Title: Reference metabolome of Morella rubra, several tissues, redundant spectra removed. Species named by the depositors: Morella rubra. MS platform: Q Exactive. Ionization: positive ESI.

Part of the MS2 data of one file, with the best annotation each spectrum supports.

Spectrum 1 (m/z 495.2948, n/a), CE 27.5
81.0705:100[C6H9+] 147.1167:61[C11H15+] 67.0550:41[C5H7+] 105.0702:37[C8H9+] 267.1589:35[C15H23O4+] 123.1169:29[C9H15+] 91.0547:29[C7H7+] 165.1275:29[C11H17O+] 79.0548:28[C6H7+] 119.0857:25[C9H11+]
Call: Ion formula C27H43O8+; adduct and structure open.

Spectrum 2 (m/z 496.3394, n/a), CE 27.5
104.1074:100[C5H14NO+] 184.0733:100[C5H15NO4P+] 86.0970:47[C5H12N+] 124.9999:30[C2H6O4P+] 496.3396:24[C24H51NO7P+ (precursor)] 60.0816:17[C3H10N+] 478.3291:9[C24H49NO6P+ loss of H2O] 71.0737:6 57.0707:4 98.9846:3
Call: Fragments are those of a lysophosphatidylcholine. Mass fits LPC 16:0, C24H50NO7P, as [M+H]+.

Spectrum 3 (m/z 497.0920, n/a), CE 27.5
335.0393:100[C15H11O9+] 153.0181:17[C7H5O4+] 317.0287:10[C15H9O8+] 289.0340:10[C14H9O7+] 61.0292:6 169.0131:5[C7H5O5+] 85.0289:5[C4H5O2+] 261.0394:4[C13H9O6+] 97.0289:4[C5H5O2+] 91.0395:3
Call: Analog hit: Quercetagitrin | O=c1c(O)c(-c2ccc(O)c(O)c2)oc2cc(OC3OC(CO)C(O)C(O)C3O)c(O)c(O)c12 | [M+H]+ | delta +15.9949 | +O. Likely C21H20O14, observed as [M+H]+. Probably an extra oxygen (hydroxylated or oxidized form); the site is not known. The scaffold is a hypothesis.

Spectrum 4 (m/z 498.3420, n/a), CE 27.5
269.1746:100[C15H25O4+] 463.3051:62[C27H43O6+ loss of H2O + NH3] 81.0706:54[C6H9+] 67.0550:36[C5H7+] 93.0704:34[C7H9+] 79.0549:23[C6H7+] 107.0858:22[C8H11+] 195.1381:18[C12H19O2+] 83.0862:17[C6H11+] 91.0546:17[C7H7+]
Call: Likely formula C27H44O7 ([M+NH4]+, ion C27H48NO7+).

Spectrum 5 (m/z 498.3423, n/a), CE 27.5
463.3053:100[C27H43O6+ loss of H2O + NH3] 269.1747:65[C15H25O4+] 81.0705:60[C6H9+] 67.0550:49[C5H7+] 93.0704:43[C7H9+] 79.0549:26[C6H7+] 107.0858:25[C8H11+] 91.0547:23[C7H7+] 95.0859:20[C7H11+] 149.1324:16[C11H17+]
Call: Likely formula C27H44O7 ([M+NH4]+, ion C27H48NO7+).

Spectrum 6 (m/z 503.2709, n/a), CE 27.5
86.0970:100[C5H12N+] 84.0450:55[C4H6NO+] 485.2603:44[C22H37N4O8+ loss of H2O] 132.1019:30[C6H14NO2+] 503.2716:29[C22H39N4O9+ (precursor)] 372.1764:26[C16H26N3O7+] 198.1123:25[C10H16NO3+] 326.1707:24[C15H24N3O5+] 86.0606:21[C4H8NO+] 152.1069:17[C9H14NO+]
Call: Likely formula C22H38N4O9 ([M+H]+, ion C22H39N4O9+). Likely class: Carboxylic acids and derivatives.

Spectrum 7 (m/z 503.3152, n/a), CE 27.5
503.3149:100[C33H43O4+ (precursor)] 131.0491:38[C9H7O+] 181.0859:33[C10H13O3+] 91.0547:27[C7H7+] 169.0861:23[C9H13O3+] 81.0704:19[C6H9+] 485.3051:17[C33H41O3+ loss of H2O] 131.0856:17[C10H11+] 95.0860:15[C7H11+] 105.0703:14[C8H9+]
Call: Precursor ion composition C33H43O4+; no structure assigned.

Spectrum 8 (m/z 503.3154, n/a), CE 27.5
503.3138:100[C33H43O4+ (precursor)] 485.3040:51[C33H41O3+ loss of H2O] 91.0546:49[C7H7+] 181.0862:44[C10H13O3+] 81.0705:40[C6H9+] 95.0859:39[C7H11+] 105.0703:33[C8H9+] 131.0491:32[C9H7O+] 169.0856:32[C9H13O3+] 67.0550:27[C5H7+]
Call: Precursor ion composition C33H43O4+; no structure assigned.

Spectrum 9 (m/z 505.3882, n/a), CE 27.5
81.0341:100[C5H5O+] 505.3890:95[C31H53O5+ (precursor)] 193.1223:68[C12H17O2+] 57.0707:55[C4H9+] 71.0863:39[C5H11+] 81.0705:39[C6H9+] 67.0550:37[C5H7+] 95.0860:36[C7H11+] 83.0861:33[C6H11+] 95.0496:30[C6H7O+]
Call: Ion formula C31H53O5+; adduct and structure open.

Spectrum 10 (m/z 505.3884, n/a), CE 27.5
81.0341:100[C5H5O+] 505.3888:92[C31H53O5+ (precursor)] 193.1222:59[C12H17O2+] 57.0707:48[C4H9+] 95.0860:33[C7H11+] 67.0550:32[C5H7+] 83.0861:32[C6H11+] 71.0862:31[C5H11+] 81.0705:29[C6H9+] 95.0496:26[C6H7O+]
Call: Ion formula C31H53O5+; adduct and structure open.

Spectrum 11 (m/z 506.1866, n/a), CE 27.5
147.0439:100[C9H7O2+] 165.0546:53[C9H9O3+] 119.0494:17[C8H7O+] 85.0290:10[C4H5O2+] 91.0545:6[C7H7+] 145.0494:5[C6H9O4+] 97.0289:3 127.0390:2
Call: Likely formula C21H28O13 ([M+NH4]+, ion C21H32NO13+). Likely class: Cinnamic acids and derivatives.
Structure candidates for C21H28O13 [M+NH4]+, most likely first: O=C(C=Cc1ccc(OC2OC(CO)C(O)C(O)C2O)cc1)OC1OC(CO)C(O)C(O)C1O (in silico): 0.20; something else: 0.80

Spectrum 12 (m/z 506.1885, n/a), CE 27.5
147.0439:100[C9H7O2+] 165.0546:48[C9H9O3+] 85.0290:21[C4H5O2+] 119.0493:18[C8H7O+] 315.1333:12 119.0730:9 145.0495:8[C6H9O4+] 91.0546:8[C7H7+] 97.0289:6[C5H5O2+] 127.0390:5[C6H7O3+]
Call: Likely formula C21H28O13 ([M+NH4]+, ion C21H32NO13+). Likely class: Cinnamic acids and derivatives.
Structure candidates for C21H28O13 [M+NH4]+, most likely first: O=C(C=Cc1ccc(OC2OC(CO)C(O)C(O)C2O)cc1)OC1OC(CO)C(O)C(O)C1O (in silico): 0.20; something else: 0.80

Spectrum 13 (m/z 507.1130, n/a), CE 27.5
85.0290:100[C4H5O2+] 171.0652:68[C8H11O4+] 343.0446:61[C17H11O8+] 361.0548:53[C17H13O9+] 83.0497:36[C5H7O+] 331.0445:35[C16H11O8+] 153.0181:28[C7H5O4+] 403.0663:22[C19H15O10+] 111.0443:20[C6H7O2+] 385.0551:20[C19H13O9+]
Call: Likely formula C23H22O13 ([M+H]+, ion C23H23O13+). Likely class: Flavonoids.

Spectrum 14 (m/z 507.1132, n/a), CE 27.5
303.0496:100[C15H11O7+] 97.0288:19[C5H5O2+] 153.0181:6[C7H5O4+] 229.0496:5[C13H9O4+] 81.0341:5[C5H5O+] 137.0233:4[C7H5O3+] 127.0391:4[C6H7O3+] 85.0290:4[C4H5O2+] 137.0594:4 69.0342:4
Call: Quercetin-3-O-glucosyl-6''-acetate, C23H22O13, [M+H]+, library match (level 2). SMILES CC(=O)OCC1OC(Oc2c(-c3ccc(O)c(O)c3)oc3cc(O)cc(O)c3c2=O)C(O)C(O)C1O Isomers are not excluded. (Phenylpropanoids and polyketides > Flavonoids)

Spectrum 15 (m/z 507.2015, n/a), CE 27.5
137.0596:100[C8H9O2+] 151.0753:80[C9H11O2+] 199.0753:53[C13H11O2+] 91.0547:46[C7H7+] 119.0492:27[C8H7O+] 335.1276:23[C21H19O4+] 323.1274:22[C20H19O4+] 291.1014:22[C19H15O3+] 321.1125:20[C20H17O4+] 149.0599:20[C9H9O2+]
Call: Likely formula C29H30O8 ([M+H]+, ion C29H31O8+).

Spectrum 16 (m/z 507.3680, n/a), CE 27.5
67.0550:100[C5H7+] 81.0705:88[C6H9+] 95.0860:53[C7H11+] 109.1015:50[C8H13+] 79.0548:36[C6H7+] 93.0704:36[C7H9+] 489.3568:30[C30H49O5+ loss of H2O] 55.0551:29[C4H7+] 107.0859:28[C8H11+] 91.0547:25[C7H7+]
Call: Ion formula C30H51O6+; adduct and structure open.

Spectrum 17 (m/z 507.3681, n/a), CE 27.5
67.0550:100[C5H7+] 81.0705:79[C6H9+] 109.1015:54[C8H13+] 95.0860:50[C7H11+] 93.0704:40[C7H9+] 79.0549:31[C6H7+] 489.3575:30[C30H49O5+ loss of H2O] 57.0707:29[C4H9+] 107.0858:27[C8H11+] 55.0551:25[C4H7+]
Call: Ion formula C30H51O6+; adduct and structure open.

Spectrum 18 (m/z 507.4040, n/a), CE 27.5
507.4041:100[C31H55O5+ (precursor)] 81.0705:73[C6H9+] 67.0549:47[C5H7+] 57.0707:40[C4H9+] 95.0860:35[C7H11+] 93.0704:32[C7H9+] 71.0863:28[C5H11+] 79.0549:24[C6H7+] 83.0861:21[C6H11+] 69.0706:21[C5H9+]
Call: Best ion formula, uncertain: C31H55O5+.

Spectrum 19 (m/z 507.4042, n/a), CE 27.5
507.4044:100[C31H55O5+ (precursor)] 81.0705:77[C6H9+] 67.0550:58[C5H7+] 57.0707:50[C4H9+] 93.0704:40[C7H9+] 95.0860:40[C7H11+] 71.0863:34[C5H11+] 149.1325:30[C11H17+] 79.0549:27[C6H7+] 69.0706:24[C5H9+]
Call: Best ion formula, uncertain: C31H55O5+.

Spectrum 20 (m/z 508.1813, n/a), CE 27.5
139.0389:100[C7H7O3+] 220.1179:58[C9H18NO5+] 289.0705:42[C15H13O6+] 90.0555:28[C3H8NO2+] 202.1074:19[C9H16NO4+] 163.0390:17[C9H7O3+] 205.0496:8[C11H9O4+] 184.0970:7[C9H14NO3+] 151.0391:6[C8H7O3+] 116.0345:6[C4H6NO3+]
Call: The ion is best explained as C24H30NO11+.

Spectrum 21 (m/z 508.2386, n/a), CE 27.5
85.0290:100[C4H5O2+] 145.0495:37[C6H9O4+] 97.0288:29[C5H5O2+] 127.0391:23[C6H7O3+] 69.0343:21[C4H5O+] 121.1013:19[C9H13+] 167.1071:13[C10H15O2+] 137.0597:12[C8H9O2+] 93.0704:11[C7H9+] 61.0292:11[C2H5O2+]
Call: Likely formula C22H34O12 ([M+NH4]+, ion C22H38NO12+). Likely class: Organooxygen compounds.
Structure candidates for C22H34O12 [M+NH4]+, most likely first: jasminoside R, CC1=C(C(=O)OC2OC(COC3OC(CO)C(O)C(O)C3O)C(O)C(O)C2O)C(C)(C)CC=C1: 0.20; CCC=CCC=CC=CC(=O)OC1OC(CO)C(O)C(O)C1OC1OC(CO)C(O)C(O)C1O: 0.06; something else: 0.74

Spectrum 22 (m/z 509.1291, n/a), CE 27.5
347.0760:100[C17H15O8+] 287.0550:10[C15H11O6+] 85.0290:10[C4H5O2+] 153.0183:8[C7H5O4+] 153.0548:6[C8H9O3+] 331.0440:5 258.0521:5 139.0390:4[C7H7O3+] 286.0471:4 69.0343:4[C4H5O+]
Call: Likely formula C23H24O13 ([M+H]+, ion C23H25O13+). Likely class: Flavonoids.
Structure candidates for C23H24O13 [M+H]+, most likely first: Syringetin-3-O-glucoside, COc1cc(-c2oc3cc(O)cc(O)c3c(=O)c2OC2OC(CO)C(O)C(O)C2O)cc(OC)c1O: 0.30; something else: 0.70

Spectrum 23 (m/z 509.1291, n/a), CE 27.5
347.0760:100[C17H15O8+] 287.0550:10[C15H11O6+] 85.0290:10[C4H5O2+] 153.0183:8[C7H5O4+] 153.0548:6[C8H9O3+] 331.0440:5 258.0521:5 139.0390:4[C7H7O3+] 286.0471:4 69.0343:4[C4H5O+]
Call: Likely formula C23H24O13 ([M+H]+, ion C23H25O13+). Likely class: Flavonoids.
Structure candidates for C23H24O13 [M+H]+, most likely first: Syringetin-3-O-glucoside, COc1cc(-c2oc3cc(O)cc(O)c3c(=O)c2OC2OC(CO)C(O)C(O)C2O)cc(OC)c1O: 0.30; something else: 0.70

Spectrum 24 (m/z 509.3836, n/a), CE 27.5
509.3834:100[C30H53O6+ (precursor)] 109.1015:82[C8H13+] 133.1012:81[C10H13+] 81.0705:68[C6H9+] 67.0550:66[C5H7+] 253.1434:54[C14H21O4+] 57.0707:53[C4H9+] 151.1116:50[C10H15O+] 105.0702:44[C8H9+] 91.0547:40[C7H7+]
Call: Ion formula C30H53O6+; adduct and structure open.

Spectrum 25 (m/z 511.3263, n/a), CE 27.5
81.0705:100[C6H9+] 91.0547:77[C7H7+] 67.0550:72[C5H7+] 71.0499:62[C4H7O+] 81.0341:60[C5H5O+] 511.3278:56[C28H47O8+ (precursor)] 211.1328:55[C12H19O3+] 79.0549:47[C6H7+] 193.1224:47[C12H17O2+] 105.0702:43[C8H9+]
Call: Ion formula C28H47O8+; adduct and structure open.

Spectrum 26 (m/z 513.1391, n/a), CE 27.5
139.0389:100[C7H7O3+] 207.0651:11[C11H11O4+] 175.0390:5[C10H7O3+] 111.0443:4[C6H7O2+] 119.0492:4[C8H7O+] 147.0439:4 289.0704:3 91.0547:3 151.0390:2 163.0391:2
Call: Best ion formula, uncertain: C26H25O11+.

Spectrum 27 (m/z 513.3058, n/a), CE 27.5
81.0706:100[C6H9+] 147.1169:65[C11H15+] 351.2532:63[C21H35O4+] 67.0551:57[C5H7+] 93.0705:49[C7H9+] 105.0703:49[C8H9+] 285.1697:47[C15H25O5+] 267.1589:45[C15H23O4+] 79.0550:43[C6H7+] 91.0548:42[C7H7+]
Call: Ion formula C27H45O9+; adduct and structure open.

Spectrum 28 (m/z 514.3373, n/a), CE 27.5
269.1748:100[C15H25O4+] 81.0705:86[C6H9+] 479.3005:74[C27H43O7+ loss of H2O + NH3] 67.0550:69[C5H7+] 93.0704:57[C7H9+] 211.1329:56[C12H19O3+] 81.0341:52[C5H5O+] 79.0549:48[C6H7+] 285.1693:43[C15H25O5+] 193.1222:38[C12H17O2+]
Call: Likely formula C27H44O8 ([M+NH4]+, ion C27H48NO8+).

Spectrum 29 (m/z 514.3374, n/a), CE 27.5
81.0705:100[C6H9+] 479.3004:91[C27H43O7+ loss of H2O + NH3] 269.1748:79[C15H25O4+] 267.1591:54[C15H23O4+] 67.0550:52[C5H7+] 285.1703:43[C15H25O5+] 147.1167:42[C11H15+] 93.0704:36[C7H9+] 79.0549:32[C6H7+] 121.1013:30[C9H13+]
Call: Likely formula C27H44O8 ([M+NH4]+, ion C27H48NO8+).

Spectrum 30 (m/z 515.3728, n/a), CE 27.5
515.3728:100[C32H51O5+ (precursor)] 67.0550:54[C5H7+] 93.0704:53[C7H9+] 79.0548:49[C6H7+] 81.0705:40[C6H9+] 135.1168:39[C10H15+] 107.0858:33[C8H11+] 91.0547:31[C7H7+] 95.0860:27[C7H11+] 145.1009:19[C11H13+]
Call: Ion formula C32H51O5+; adduct and structure open.

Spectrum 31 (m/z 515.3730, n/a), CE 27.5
515.3732:100[C32H51O5+ (precursor)] 67.0550:44[C5H7+] 93.0704:37[C7H9+] 79.0549:37[C6H7+] 81.0705:31[C6H9+] 135.1169:26[C10H15+] 91.0548:25[C7H7+] 107.0859:24[C8H11+] 95.0860:23[C7H11+] 105.0703:17[C8H9+]
Call: Ion formula C32H51O5+; adduct and structure open.

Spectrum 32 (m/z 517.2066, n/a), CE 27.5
139.0389:100[C7H7O3+] 289.0702:8[C15H13O6+] 151.0389:8[C8H7O3+] 163.0389:5[C9H7O3+] 123.0441:2
Call: Best ion formula, uncertain: C27H33O10+. Likely class: Flavonoids.

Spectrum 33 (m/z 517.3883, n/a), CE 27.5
517.3885:100[C32H53O5+ (precursor)] 81.0705:39[C6H9+] 67.0550:37[C5H7+] 93.0704:31[C7H9+] 95.0860:29[C7H11+] 119.0857:27[C9H11+] 79.0549:25[C6H7+] 105.0702:24[C8H9+] 91.0547:21[C7H7+] 107.0859:21[C8H11+]
Call: Ion formula C32H53O5+; adduct and structure open.

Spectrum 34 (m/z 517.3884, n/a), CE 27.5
517.3884:100[C32H53O5+ (precursor)] 81.0705:41[C6H9+] 67.0550:31[C5H7+] 93.0704:31[C7H9+] 95.0860:30[C7H11+] 105.0702:30[C8H9+] 119.0857:26[C9H11+] 79.0548:24[C6H7+] 91.0547:23[C7H7+] 107.0858:22[C8H11+]
Call: Ion formula C32H53O5+; adduct and structure open.

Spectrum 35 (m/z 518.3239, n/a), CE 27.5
184.0732:100[C5H15NO4P+] 86.0970:33[C5H12N+] 124.9999:24[C2H6O4P+] 60.0816:7[C3H10N+] 71.0737:4 98.9845:3 104.1073:3
Call: [M+H]+ of LPC 18:3, C26H48NO7P (rule-based lipid annotation). The chain is known only by its carbons and double bonds.

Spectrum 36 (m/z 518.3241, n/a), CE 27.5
104.1074:100[C5H14NO+] 184.0733:95[C5H15NO4P+] 86.0970:56[C5H12N+] 124.9999:32[C2H6O4P+] 518.3241:22[C26H49NO7P+ (precursor)] 60.0816:18[C3H10N+] 500.3132:8[C26H47NO6P+ loss of H2O] 71.0737:7 98.9846:4[H4O4P+] 67.0550:3
Call: Fragments are those of a lysophosphatidylcholine. Mass fits LPC 18:3, C26H48NO7P, as [M+H]+.

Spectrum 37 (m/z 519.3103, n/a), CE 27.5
195.0650:100[C10H11O4+] 105.0702:81[C8H9+] 91.0546:57[C7H7+] 81.0705:49[C6H9+] 299.1273:48[C18H19O4+] 145.1010:47[C11H13+] 169.0861:44[C9H13O3+] 301.1432:39[C18H21O4+] 519.3089:37[C33H43O5+ (precursor)] 219.1742:34[C15H23O+]
Call: Precursor ion composition C33H43O5+; no structure assigned.

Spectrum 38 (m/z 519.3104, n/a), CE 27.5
211.0601:100[C10H11O5+] 297.1121:90[C18H17O4+] 131.0492:45[C9H7O+] 91.0547:31[C7H7+] 501.3004:31[C33H41O4+ loss of H2O] 135.0804:24[C9H11O+] 107.0860:20[C8H11+] 105.0704:20[C8H9+] 195.0650:20[C10H11O4+] 81.0705:18[C6H9+]
Call: Best ion formula, uncertain: C33H43O5+.
